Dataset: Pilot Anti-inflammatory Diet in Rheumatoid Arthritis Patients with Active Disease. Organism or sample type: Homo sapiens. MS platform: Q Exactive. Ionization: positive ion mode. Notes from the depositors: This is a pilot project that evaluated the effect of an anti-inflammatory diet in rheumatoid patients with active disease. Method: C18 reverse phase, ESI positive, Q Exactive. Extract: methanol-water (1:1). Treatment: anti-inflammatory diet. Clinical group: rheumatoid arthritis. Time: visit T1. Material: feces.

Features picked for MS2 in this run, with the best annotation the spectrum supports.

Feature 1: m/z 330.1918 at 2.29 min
strong (>30%): 330.1920 [C16H28NO6+ precursor] 86.0971 [C5H12N+] 85.0292 [C4H5O2+] 151.0757 [C9H11O2+] 185.1653 123.0809 [C8H11O+] 72.0816 [C4H10N+]
medium (5-30%): 213.1600 60.0816 [C3H10N+] 70.0660 [C4H8N+] 84.0815 [C5H10N+] 207.1246 105.0705 [C8H9+] 136.0762 [C8H10NO+] 95.0863 [C7H11+] 253.1077 [C13H17O5+ (C3H11NO lost)] 169.0860 [C9H13O3+] 116.0709 [C5H10NO2+] 231.1711 165.1137 [C7H17O4+] 124.0873 225.1123 [C12H17O4+]
Interpretation: CAR 9:2;O2, C16H27NO6, [M+H]+; acylcarnitine by its class-specific fragments.

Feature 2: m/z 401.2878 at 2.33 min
strong (>30%): 86.0971 [C5H12N+] 401.2890 [C18H37N6O4+ precursor] 70.0659 [C4H8N+] 175.1196 [C6H15N4O2+] 84.0814 [C5H10N+] 116.0710 [C5H10NO2+]
medium (5-30%): 129.1026 [C6H13N2O+] 72.0816 [C4H10N+] 199.1808 [C11H23N2O+] 110.0719 [C5H8N3+] 84.0450 [C4H6NO+] 158.0924 [C6H12N3O2+] 130.0861 [C6H12NO2+] 120.0816 [C8H10N+] 60.0563 299.0691 56.0504 270.1086 195.0695 115.0874 [C5H11N2O+]
Interpretation: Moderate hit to leucylisoleucylarginine, CCC(C)C(NC(=O)C(N)CC(C)C)C(=O)NC(CCCN=C(N)N)C(=O)O; C18H36N6O4 as [M+H]+. The formula is firmer than the structure. Ambiguous: leucylleucylarginine (CC(C)CC(N)C(=O)NC(CC(C)C)C(=O)NC(CCCN=C(N)N)C(=O)O) fits too.

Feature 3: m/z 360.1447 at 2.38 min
strong (>30%): 208.0972 [C11H14NO3+]
medium (5-30%): 191.0707 [C11H11O3+] 360.1434 [C19H22NO6+ precursor] 86.0972 [C5H12N+] 70.0658 [C4H8N+] 123.0445 [C7H7O2+] 84.0812 [C5H10N+] 72.0816 [C4H10N+] 120.0812 [C8H10N+] 190.0868 [C11H12NO2+] 114.0555 [C5H8NO2+]
weak (<5%): 325.1081 [C19H17O5+ (H2O + NH3 lost)] 342.1346 [C19H20NO5+ (H2O lost)] 165.0551 [C9H9O3+] 129.1025 200.1394 163.0749 104.0535 183.1134 179.0712 74.0611 173.0605
Interpretation: Ion C19H22NO6+, likely [M+H]+ of C19H21NO6; structure open.
Possible structures for C19H21NO6 [M+H]+ (probability): Oc1ccc(C2Oc3cc(O)c(C4CCCN4)c(O)c3CC2O)cc1O (in silico), p=0.12 | Oc1ccc(C2Oc3c(c(O)cc(O)c3C3CCCN3)CC2O)cc1O (in silico), p=0.03 | not listed, p=0.85

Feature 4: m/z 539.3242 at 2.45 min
strong (>30%): 539.3251 [C30H43N4O5+ precursor] 129.1389 [C7H17N2+] 191.0707 [C11H11O3+] 147.0442 [C9H7O2+] 112.1124 [C7H14N+] 248.1287 [C14H18NO3+]
medium (5-30%): 319.2013 70.0659 [C4H8N+] 204.1023 [C12H14NO2+] 86.0971 [C5H12N+] 84.0816 [C5H10N+] 98.0971 [C6H12N+] 375.2376 247.1448 [C14H19N2O2+] 155.1188 [C8H15N2O+] 151.0757 [C9H11O2+] 275.1766 [C16H23N2O2+] 360.2273 136.0751 [C6H8N4+•] 129.1024 [C6H13N2O+] 58.0660 [C3H8N+] 215.0582 [C12H9NO3+•]
Interpretation: Ion C30H43N4O5+, likely [M+H]+ of C30H42N4O5; structure open.
Possible structures for C30H42N4O5 [M+H]+ (probability): COc1ccc(C=CC(=O)N2CCCCNCCCNC(c3ccc(O)cc3)CC(=O)NCCC2)cc1OC (in silico), p=0.13 | not listed, p=0.87

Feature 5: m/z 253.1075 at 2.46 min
strong (>30%): 179.0705 [C10H11O3+ (C3H6O2 lost)] 253.1073 [C13H17O5+ precursor] 205.0864 [C12H13O3+ (CH4O2 lost)] 163.0756 [C10H11O2+ (C3H6O3 lost)] 193.0865 [C11H13O3+ (C2H4O2 lost)] 176.0470 [C10H8O3+•]
medium (5-30%): 175.0757 [C11H11O2+ (C2H6O3 lost)] 137.0601 [C8H9O2+] 135.0441 [C8H7O2+] 235.0963 177.0549 [C10H9O3+ (C3H8O2 lost)] 217.0870 [C13H13O3+ (2 H2O lost)] 107.0498 [C7H7O+] 57.0343 [C3H5O+] 149.0597 [C9H9O2+] 191.0705 [C11H11O3+ (C2H6O2 lost)]
weak (<5%): 84.0814 164.0471 75.0448 189.0911 178.0621 86.0973
Interpretation: Ion C13H17O5+, likely [M+H]+ of C13H16O5; structure open.

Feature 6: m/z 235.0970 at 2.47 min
strong (>30%): 175.0757 [C11H11O2+ (C2H4O2 lost)] 235.0966 [C13H15O4+ precursor]
medium (5-30%): 217.0862 [C13H13O3+ (H2O lost)] 217.0610 189.0908 [C12H13O2+ (CH2O2 lost)]
weak (<5%): 193.0858 147.0806 157.0647 129.0703
Interpretation: Ion C13H15O4+, likely [M+H]+ of C13H14O4; structure open.

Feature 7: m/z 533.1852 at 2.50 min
strong (>30%): 533.1850 [C26H23F2N8O3+ precursor]
medium (5-30%): 471.1840 185.0425 389.1424 409.1848 [C23H23F2N4O+] 327.1413 [C20H20FO3+] 371.1311 86.0973 [C5H12N+] 473.1637 [C24H20FN7O3+•]
weak (<5%): 309.1331 70.0659 [C4H8N+] 72.0817 [C4H10N+] 84.0816 [C5H10N+] 515.1768 [C26H21F2N8O2+ (H2O lost)] 125.0213 369.1510 120.0812 [C8H10N+] 411.1643 136.0763 [C8H10NO+] 269.0642 [C14H7F2N4+] 505.1104 127.9685
Interpretation: C26H23F2N8O3+ fits the precursor and fragments; [M+H]+ of C26H22F2N8O3. Structure not assigned.

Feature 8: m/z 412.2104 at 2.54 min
strong (>30%): 184.0735 [C5H15NO4P+] 104.1076 [C5H14NO+]
medium (5-30%): 86.0971 [C5H12N+] 84.0817 [C5H10N+] 70.0659 [C4H8N+] 412.2091 [C17H35NO8P+ precursor] 116.0710 [C5H10NO2+] 120.0812 [C8H10N+] 84.0452 [C4H6NO+] 394.2037 72.0815 [C4H10N+]
weak (<5%): 113.8624 56.0502 [C3H6N+]
Interpretation: Ion C17H35NO8P+, likely [M+H]+ of C17H34NO8P; structure open.

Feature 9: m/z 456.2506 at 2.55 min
strong (>30%): 204.1024 [C12H14NO2+] 456.2522 [C25H34N3O5+ precursor] 147.0443 [C9H7O2+] 86.0970 [C5H12N+]
medium (5-30%): 310.2127 [C16H28N3O3+] 70.0659 [C4H8N+] 439.2234 [C25H31N2O5+ (NH3 lost)] 84.0814 [C5H10N+] 72.0816 [C4H10N+] 116.0707 [C5H10NO2+] 136.0761 [C8H10NO+] 84.0450 [C4H6NO+] 129.1028 [C6H13N2O+] 236.1280 120.0815 [C8H10N+] 132.1571 293.1871 [C16H25N2O3+]
weak (<5%): 130.0874 [C6H12NO2+] 112.1127 [C7H14N+] 155.0811 88.0398 [C3H6NO2+]
Interpretation: Ion C25H34N3O5+, likely [M+H]+ of C25H33N3O5; structure open.
Possible structures for C25H33N3O5 [M+H]+ (probability): NCCCNCCCCN(C(=O)C=Cc1ccc(O)cc1)C(=O)CCc1ccc(O)c(O)c1, p=0.11 | O=C(C=Cc1ccc(O)cc1)NCCCNCCCCNC(=O)CCc1ccc(O)c(O)c1 (in silico), p=0.06 | not listed, p=0.83

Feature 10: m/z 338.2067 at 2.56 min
strong (>30%): 338.2058 [C15H29N3NaO4+ precursor] 225.1211 [C9H18N2NaO3+]
medium (5-30%): 72.0816 [C4H10N+] 70.0659 [C4H8N+] 84.0815 [C5H10N+] 86.0972 [C5H12N+] 154.0839 [C6H13NNaO2+] 120.0808 [C8H10N+] 234.7823 166.0873 [C9H12NO2+] 112.0382 [C3H7NNaO2+] 136.0760 [C8H10NO+] 97.8749 63.0514
Interpretation: Ion C15H29N3NaO4+, likely [M+Na]+ of C15H29N3O4; structure open.

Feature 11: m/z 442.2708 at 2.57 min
strong (>30%): 206.1179 [C12H16NO2+] 442.2718 [C25H36N3O4+ precursor] 72.0816 [C4H10N+]
medium (5-30%): 86.0972 [C5H12N+] 70.0660 [C4H8N+] 84.0815 [C5H10N+] 107.0499 [C7H7O+] 220.1344 [C13H18NO2+] 129.1026 [C6H13N2O+] 205.1343 [C12H17N2O+] 120.0814 [C8H10N+] 425.2473
weak (<5%): 136.0754 [C8H10NO+] 149.0600 [C9H9O2+] 178.0875 [C10H12NO2+] 185.0724 [C11H9N2O+] 121.1284 128.0716 88.0397 189.9327 56.0503 52.0413
Interpretation: Ion C25H36N3O4+, likely [M+H]+ of C25H35N3O4; structure open.
Possible structures for C25H35N3O4 [M+H]+ (probability): NCCCCN(CCCNC(=O)CCc1ccc(O)cc1)C(=O)CCc1ccc(O)cc1 (in silico), p=0.17 | O=C(CCc1ccc(O)cc1)NCCCCNCCCNC(=O)CCc1ccc(O)cc1 (in silico), p=0.03 | not listed, p=0.80

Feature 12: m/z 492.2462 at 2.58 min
strong (>30%): 306.1450 [C15H20N3O4+] 159.1131 [C7H15N2O2+] 188.0709 [C11H10NO2+] 205.0977 [C11H13N2O2+] 187.1079 [C8H15N2O3+] 74.0607 [C3H8NO+] 72.0814 [C4H10N+] 86.0972 [C5H12N+]
medium (5-30%): 70.0659 [C4H8N+] 159.0919 [C10H11N2+] 84.0815 [C5H10N+] 288.1555 [C12H22N3O5+] 84.0450 [C4H6NO+] 245.0912 87.0560 [C3H7N2O+] 114.0916 [C6H12NO+] 309.7271 116.0715 [C5H10NO2+] 129.1034 [C6H13N2O+] 130.0654 [C9H8N+] 120.0812 [C8H10N+] 215.1396 [C10H19N2O3+]
Interpretation: Ion C23H34N5O7+, likely [M+H]+ of C23H33N5O7; structure open.
Possible structures for C23H33N5O7 [M+H]+ (probability): CC(C)C(NC(=O)C(N)CO)C(=O)NC(C(=O)NC(Cc1c[nH]c2ccccc12)C(=O)O)C(C)O (in silico), p=0.21 | not listed, p=0.79
